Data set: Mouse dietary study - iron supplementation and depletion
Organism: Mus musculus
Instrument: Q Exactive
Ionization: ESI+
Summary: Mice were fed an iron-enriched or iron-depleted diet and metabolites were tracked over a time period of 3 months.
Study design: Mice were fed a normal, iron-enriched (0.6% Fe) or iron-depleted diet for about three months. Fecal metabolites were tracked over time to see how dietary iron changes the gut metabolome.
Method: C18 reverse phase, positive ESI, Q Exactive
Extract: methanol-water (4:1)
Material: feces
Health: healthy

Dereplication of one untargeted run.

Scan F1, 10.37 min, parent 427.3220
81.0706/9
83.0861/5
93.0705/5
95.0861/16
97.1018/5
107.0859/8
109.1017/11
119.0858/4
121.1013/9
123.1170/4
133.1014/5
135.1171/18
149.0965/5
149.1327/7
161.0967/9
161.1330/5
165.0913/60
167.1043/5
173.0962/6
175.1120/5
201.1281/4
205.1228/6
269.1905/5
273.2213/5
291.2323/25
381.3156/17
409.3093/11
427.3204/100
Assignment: The ion is C28H43O3+. Likely class: Steroids and steroid derivatives.
Annotated peaks: 427.3204: C28H43O3+ precursor; 381.3156: C27H41O+ (loss of CH2O2); 291.2323: C19H31O2+; 273.2213: C19H29O+; 269.1905: C19H25O+; 205.1228: C13H17O2+; 201.1281: C14H17O+; 175.1120: C12H15O+; 173.0962: C12H13O+; 165.0913: C10H13O2+; 161.1330: C12H17+; 161.0967: C11H13O+; 149.1327: C11H17+; 149.0965: C10H13O+; 135.1171: C10H15+; 133.1014: C10H13+; 123.1170: C9H15+; 121.1013: C9H13+; 119.0858: C9H11+; 109.1017: C8H13+; 107.0859: C8H11+; 97.1018: C7H13+; 95.0861: C7H11+; 93.0705: C7H9+; 83.0861: C6H11+; 81.0706: C6H9+

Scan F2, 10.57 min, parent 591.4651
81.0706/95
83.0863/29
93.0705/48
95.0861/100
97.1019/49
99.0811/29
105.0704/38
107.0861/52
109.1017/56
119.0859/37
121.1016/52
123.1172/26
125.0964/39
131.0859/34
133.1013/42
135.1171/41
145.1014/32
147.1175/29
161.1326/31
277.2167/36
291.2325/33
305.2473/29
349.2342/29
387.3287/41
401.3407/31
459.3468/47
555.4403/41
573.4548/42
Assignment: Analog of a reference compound (CC(=O)OC(C)(C)C1CCC(C)(C2CCC3(C)C2CCC2C4(C)CCC(O)C(C)(C)C4CCC23C)O1); mass difference +88.0524, +C4H8O2. Formula C36H62O6, [M+H]+. Treat the relationship as a lead only.
Annotated peaks: 573.4548: C36H61O5+ (loss of H2O); 555.4403: C36H59O4+ (loss of 2 H2O); 305.2473: C20H33O2+; 291.2325: C19H31O2+; 277.2167: C18H29O2+; 161.1326: C12H17+; 147.1175: C11H15+; 145.1014: C11H13+; 135.1171: C10H15+; 133.1013: C10H13+; 123.1172: C9H15+; 121.1016: C9H13+; 119.0859: C9H11+; 109.1017: C8H13+; 107.0861: C8H11+; 105.0704: C8H9+; 99.0811: C6H11O+; 97.1019: C7H13+; 95.0861: C7H11+; 93.0705: C7H9+; 83.0863: C6H11+; 81.0706: C6H9+

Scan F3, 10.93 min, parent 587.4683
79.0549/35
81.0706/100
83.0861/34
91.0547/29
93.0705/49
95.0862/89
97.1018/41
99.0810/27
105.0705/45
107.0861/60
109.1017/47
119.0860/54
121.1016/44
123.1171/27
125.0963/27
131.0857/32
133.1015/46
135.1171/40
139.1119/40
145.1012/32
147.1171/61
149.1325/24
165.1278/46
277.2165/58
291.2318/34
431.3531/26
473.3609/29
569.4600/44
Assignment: The ion is C37H63O5+. This ion alone may not settle the call.
Annotated peaks: 569.4600: C37H61O4+ (loss of H2O); 431.3531: C28H47O3+; 291.2318: C19H31O2+; 277.2165: C18H29O2+; 165.1278: C11H17O+; 149.1325: C11H17+; 147.1171: C11H15+; 145.1012: C11H13+; 139.1119: C9H15O+; 135.1171: C10H15+; 133.1015: C10H13+; 131.0857: C10H11+; 125.0963: C8H13O+; 123.1171: C9H15+; 121.1016: C9H13+; 119.0860: C9H11+; 109.1017: C8H13+; 107.0861: C8H11+; 105.0705: C8H9+; 99.0810: C6H11O+; 97.1018: C7H13+; 95.0862: C7H11+; 93.0705: C7H9+; 91.0547: C7H7+; 83.0861: C6H11+; 81.0706: C6H9+; 79.0549: C6H7+
